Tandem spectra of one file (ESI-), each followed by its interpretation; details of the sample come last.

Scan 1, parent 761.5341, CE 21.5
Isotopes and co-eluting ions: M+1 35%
761.5339 999 precursor; 269.2487 227 C17H33O2-; 281.2487 158 C18H33O2-; 295.2637 142 C19H35O2-; 255.2332 97 C16H31O2-; 152.9953 49 C3H6O5P-; 394.0084 30; 385.1908 26; 63.0674 19
What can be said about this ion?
PG 35:1, C41H79O10P, [M-H]-; phosphatidylglycerol (or its isomer BMP) by its class-specific fragments. Only the total of carbons and double bonds is known. RT = 15.4 min

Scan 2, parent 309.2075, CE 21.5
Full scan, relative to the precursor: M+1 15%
309.2074 999 precursor; 291.1971 702 C18H27O3-; 265.2159 245; 209.1183 234 C12H17O3-; 219.0843 158; 219.1023 151; 115.0012 120; 98.0014 113 C4H2O3-•
Annotation?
Ion formula C18H29O4-; adduct and structure open. RT = 15.4 min

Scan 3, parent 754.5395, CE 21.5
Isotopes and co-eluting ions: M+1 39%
295.2643 999 C19H35O2-; 279.2331 642 C18H31O2-; 754.5390 628 precursor; 293.2487 296 C19H33O2-; 281.2488 91 C18H33O2-; 476.2735 65; 492.3076 48; 279.2047 47
Which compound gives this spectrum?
Ion C42H77NO8P-, likely [M-H]- of C42H78NO8P; structure open. RT = 15.4 min

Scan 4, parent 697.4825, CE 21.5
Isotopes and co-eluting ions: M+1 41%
697.4822 999 precursor; 419.2573 903 C21H40O6P-; 283.2640 753 C18H35O2-; 152.9945 653; 417.2393 495; 415.2244 492 C21H36O6P-; 281.2486 477 C18H33O2-; 279.2329 402 C18H31O2-; 78.9576 397; 158.9745 371
437.2668 342 C21H42O7P-; 435.2530 192; 433.2337 176; 159.9748 166; 413.2079 158; 115.9196 150; 100.9325 122; 439.1649 116; 87.0009 115; 53.9345 107
95.8796 106
Annotation?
Level 3: PA 18:1_18:2 | C39H71O8P | [M-H]-. Double-bond positions are not determined. RT = 15.4 min

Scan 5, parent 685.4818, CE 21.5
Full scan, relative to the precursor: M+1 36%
405.2411 999 C20H38O6P-; 685.4812 753 precursor; 269.2486 651 C17H33O2-; 423.2522 425 C20H40O7P-; 279.2331 337 C18H31O2-; 152.9948 330 C3H6O5P-; 415.2259 245 C21H36O6P-; 78.9576 194; 433.2362 58 C21H38O7P-
What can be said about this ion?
Fragments are those of a phosphatidic acid. Mass fits PA 17:0_18:2, C38H71O8P, as [M-H]-. Chain lengths come from the fragments; sn-positions and double-bond positions are open. RT = 15.4 min

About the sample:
Organism or sample type: Solanum lycopersicum
Instrument: Thermo Q Exactive Plus Orbitrap
Extract: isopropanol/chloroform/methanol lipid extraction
Treatment: hypoxia (48 h waterlogging)
Material: roots
Method: C30 reversed phase, negative mode
Strain: Moneymaker
Sample: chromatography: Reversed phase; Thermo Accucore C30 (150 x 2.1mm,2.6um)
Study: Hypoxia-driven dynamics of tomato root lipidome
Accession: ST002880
